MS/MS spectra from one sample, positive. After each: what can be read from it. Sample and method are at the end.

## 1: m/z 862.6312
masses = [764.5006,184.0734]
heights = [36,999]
label = ["","C5H15NO4P+"]
-> Lipid: PC 42:6 (C50H88NO8P, [M+H]+).

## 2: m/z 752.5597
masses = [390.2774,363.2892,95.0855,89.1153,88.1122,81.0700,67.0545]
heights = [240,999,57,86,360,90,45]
label = ["C20H41NO4P+","C23H39O3+","C7H11+","","C5H14N+","C6H9+","C5H7+"]
-> Ion formula C43H79NO7P+; adduct and structure open. Class: Glycerophospholipids. (p = 0.99).

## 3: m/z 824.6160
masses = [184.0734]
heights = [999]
label = ["C5H15NO4P+"]
-> Ion formula C47H87NO8P+; adduct and structure open. Class: Glycerophospholipids. (p = 0.94).

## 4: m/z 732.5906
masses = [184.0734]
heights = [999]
label = ["C5H15NO4P+"]
-> Lipid PC O-33:1 (C41H82NO7P, [M+H]+); chains and positions are not fixed. (p = 0.99).

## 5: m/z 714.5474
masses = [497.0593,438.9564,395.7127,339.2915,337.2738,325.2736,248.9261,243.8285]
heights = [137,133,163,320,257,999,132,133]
label = ["","","","C24H37N+•","C21H37O3+","C20H37O3+","",""]
-> Ion formula C40H77NO7P+; adduct and structure open. Class: Glycerophospholipids. (p = 1.00).

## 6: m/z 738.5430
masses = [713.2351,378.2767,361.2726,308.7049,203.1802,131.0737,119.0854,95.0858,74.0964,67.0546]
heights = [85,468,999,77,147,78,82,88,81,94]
label = ["","C19H41NO4P+","C23H37O3+","","C15H23+","","C9H11+","C7H11+","C4H12N+","C5H7+"]
-> Ion formula C42H77NO7P+; adduct and structure open. Class: Glycerophospholipids. (p = 1.00).

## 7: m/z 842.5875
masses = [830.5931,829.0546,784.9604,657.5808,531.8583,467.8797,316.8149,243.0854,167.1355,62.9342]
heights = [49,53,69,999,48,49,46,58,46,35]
label = ["","","","C43H77O4+","","","","","",""]
-> [M+H]+ of PS 40:3, C46H84NO10P (rule-based lipid annotation).

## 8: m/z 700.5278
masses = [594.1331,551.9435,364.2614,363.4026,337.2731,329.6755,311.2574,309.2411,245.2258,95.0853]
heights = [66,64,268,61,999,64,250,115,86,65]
label = ["","","C18H39NO4P+","","C21H37O3+","","C19H35O3+","","C18H29+","C7H11+"]
-> Ion C39H75NO7P+, likely [M+H]+ of C39H74NO7P; structure open. Class: Glycerophospholipids. (p = 0.92).

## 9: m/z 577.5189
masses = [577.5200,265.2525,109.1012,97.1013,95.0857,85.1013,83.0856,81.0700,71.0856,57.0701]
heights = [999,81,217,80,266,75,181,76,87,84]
label = ["C37H69O4+ precursor","C18H33O+","C8H13+","C7H13+","C7H11+","C6H13+","C6H11+","C6H9+","C5H11+","C4H9+"]
-> Ion formula C37H69O4+; adduct and structure open. Class: Glycerolipids. (p = 1.00).

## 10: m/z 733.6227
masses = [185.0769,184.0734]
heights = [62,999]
label = ["","C5H15NO4P+"]
-> Ion C41H86N2O6P+, likely [M+H]+ of C41H85N2O6P; structure open. Class: Sphingolipids. (p = 1.00).

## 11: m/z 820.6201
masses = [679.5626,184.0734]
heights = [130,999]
label = ["C38H80O7P+","C5H15NO4P+"]
-> [M+H]+ of PC O-40:6, C48H86NO7P (rule-based lipid annotation).

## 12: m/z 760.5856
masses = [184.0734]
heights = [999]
label = ["C5H15NO4P+"]
-> Ion C42H83NO8P+, likely [M+H]+ of C42H82NO8P; structure open. Class: Glycerophospholipids. (p = 0.94).

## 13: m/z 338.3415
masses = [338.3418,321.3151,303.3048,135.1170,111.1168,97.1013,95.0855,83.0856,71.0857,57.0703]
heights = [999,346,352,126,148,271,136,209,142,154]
label = ["C22H44NO+ precursor","C22H41O+ loss of NH3","C22H39+ loss of H2O + NH3","C10H15+","C8H15+","C7H13+","C7H11+","C6H11+","C5H11+","C4H9+"]
-> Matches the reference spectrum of FA 22:1 amide: C22H43NO, ion [M+H]+. The chain is known only by its carbons and double bonds. Compound class: fatty acid amide.

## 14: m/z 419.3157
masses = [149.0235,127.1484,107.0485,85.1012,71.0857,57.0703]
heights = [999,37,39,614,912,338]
label = ["C8H5O3+","","","C6H13+","C5H11+","C4H9+"]
-> Best formula C26H42O4 as [M+H]+; not identified further.

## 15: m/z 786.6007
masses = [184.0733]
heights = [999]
label = ["C5H15NO4P+"]
-> Ion formula C44H85NO8P+; adduct and structure open. Class: Glycerophospholipids. (p = 1.00).

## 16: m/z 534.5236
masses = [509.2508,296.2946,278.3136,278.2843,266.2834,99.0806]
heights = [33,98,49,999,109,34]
label = ["","C19H38NO+","","C19H36N+","C18H36N+",""]
-> Lipid Cer 35:1;O2 (C35H69NO3, [M+H-H2O]+); chains and positions are not fixed. (p = 0.97).

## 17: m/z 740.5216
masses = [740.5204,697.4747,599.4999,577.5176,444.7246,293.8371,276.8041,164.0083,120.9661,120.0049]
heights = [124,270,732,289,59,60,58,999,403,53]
label = ["C39H76NNaO8P+ precursor","","C37H68NaO4+","","","","","C2H8NNaO4P+","","C4H3NNaO2+"]
-> Ion C39H76NNaO8P+, likely [M+Na]+ of C39H76NO8P; structure open. Class: Glycerophospholipids. (p = 0.91).

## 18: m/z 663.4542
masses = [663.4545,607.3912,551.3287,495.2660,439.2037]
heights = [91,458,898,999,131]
label = ["C42H64O4P+ precursor","C38H56O4P+ loss of C4H8","C34H48O4P+","C30H40O4P+","C26H32O4P+"]
-> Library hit: Tris(2,4-di-tert-butylphenyl)phosphate; C42H63O4P; [M+H]+; CC(C)(C)c1ccc(OP(=O)(Oc2ccc(C(C)(C)C)cc2C(C)(C)C)Oc2ccc(C(C)(C)C)cc2C(C)(C)C)c(C(C)(C)C)c1. Regioisomers cannot be ruled out by MS2. Class: Organic acids and derivatives / Organic phosphoric acids and derivatives. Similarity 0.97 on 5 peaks.

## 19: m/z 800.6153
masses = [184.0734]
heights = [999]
label = ["C5H15NO4P+"]
-> Ion C45H87NO8P+, likely [M+H]+ of C45H86NO8P; structure open. Class: Glycerophospholipids. (p = 0.97).

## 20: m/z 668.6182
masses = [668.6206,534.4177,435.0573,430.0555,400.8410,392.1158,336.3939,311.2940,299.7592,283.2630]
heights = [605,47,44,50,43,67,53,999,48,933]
label = ["C41H82NO5+ precursor","","","","","","","C20H39O2+","","C18H35O2+"]
-> Ion formula C41H82NO5+; adduct and structure open. (p = 0.99).

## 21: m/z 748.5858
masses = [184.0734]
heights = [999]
label = ["C5H15NO4P+"]
-> Ion C41H83NO8P+, likely [M+H]+ of C41H82NO8P; structure open. Class: Glycerophospholipids. (p = 0.98).

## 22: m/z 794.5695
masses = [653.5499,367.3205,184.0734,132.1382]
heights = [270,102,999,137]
label = ["C43H73O4+","C23H43O3+","C5H15NO4P+","C7H18NO+"]
-> Ion formula C45H81NO8P+; adduct and structure open. Class: Glycerophospholipids. (p = 0.99).

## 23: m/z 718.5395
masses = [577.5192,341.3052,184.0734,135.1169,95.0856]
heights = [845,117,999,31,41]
label = ["C37H69O4+","C21H41O3+","C5H15NO4P+","","C7H11+"]
-> Ion formula C39H77NO8P+; adduct and structure open. Class: Glycerophospholipids. (p = 1.00).

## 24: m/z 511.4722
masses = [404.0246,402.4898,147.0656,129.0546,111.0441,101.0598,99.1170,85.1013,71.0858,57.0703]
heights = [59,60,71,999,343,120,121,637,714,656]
label = ["","","C6H11O4+","C6H9O3+","C6H7O2+","C5H9O2+","C7H15+","C6H13+","C5H11+","C4H9+"]
-> Ion formula C32H63O4+; adduct and structure open. Class: Fatty Acyls. (p = 0.98).

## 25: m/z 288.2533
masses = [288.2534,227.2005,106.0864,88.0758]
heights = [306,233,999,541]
label = ["C16H34NO3+ precursor","C14H27O2+ loss of C2H7NO","C4H12NO2+","C4H10NO+"]
-> Lauryl diethanolamide, CCCCCCCCCCCC(=O)N(CCO)CCO or a close isomer (C16H33NO3, [M+H]+). Class: Fatty Acyls. (p = 0.99).
Possible structures for C16H33NO3 [M+H]+ (probability): Lauryl diethanolamide, CCCCCCCCCCCC(=O)N(CCO)CCO (0.16) | other (0.84)

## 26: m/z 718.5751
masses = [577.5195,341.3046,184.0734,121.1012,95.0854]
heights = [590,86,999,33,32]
label = ["C37H69O4+","C21H41O3+","C5H15NO4P+","",""]
-> Level 3: PC O-32:1 | C40H80NO7P | [M+H]+. Only the total of carbons and double bonds is known.

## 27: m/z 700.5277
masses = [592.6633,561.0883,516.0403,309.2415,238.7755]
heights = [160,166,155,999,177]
label = ["","","","C19H33O3+",""]
-> Ion formula C39H75NO7P+; adduct and structure open. Class: Glycerophospholipids. (p = 0.92).

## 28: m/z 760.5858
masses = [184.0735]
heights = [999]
label = ["C5H15NO4P+"]
-> Ion C42H83NO8P+, likely [M+H]+ of C42H82NO8P; structure open. Class: Glycerophospholipids. (p = 0.94).

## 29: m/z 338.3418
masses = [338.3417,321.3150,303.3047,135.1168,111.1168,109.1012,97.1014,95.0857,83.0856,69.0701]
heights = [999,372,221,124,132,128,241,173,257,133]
label = ["C22H44NO+ precursor","C22H41O+ loss of NH3","C22H39+ loss of H2O + NH3","C10H15+","C8H15+","C8H13+","C7H13+","C7H11+","C6H11+","C5H9+"]
-> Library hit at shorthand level: FA 22:1 amide | C22H43NO | [M+H]+. Class: fatty acid amide.

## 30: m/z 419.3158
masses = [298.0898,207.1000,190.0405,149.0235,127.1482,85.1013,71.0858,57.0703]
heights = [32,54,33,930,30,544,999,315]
label = ["","","","C8H5O3+","","C6H13+","C5H11+","C4H9+"]
-> Level 4: C26H43O4+.

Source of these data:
Sample origin: Homo sapiens
MS platform: Thermo Q Exactive Orbitrap
Strain: LNCaP AI
Method: positive polarity, reversed-phase C18
Material: LNCaP AI cells
Extract: butanol-methanol (1:1)
Sample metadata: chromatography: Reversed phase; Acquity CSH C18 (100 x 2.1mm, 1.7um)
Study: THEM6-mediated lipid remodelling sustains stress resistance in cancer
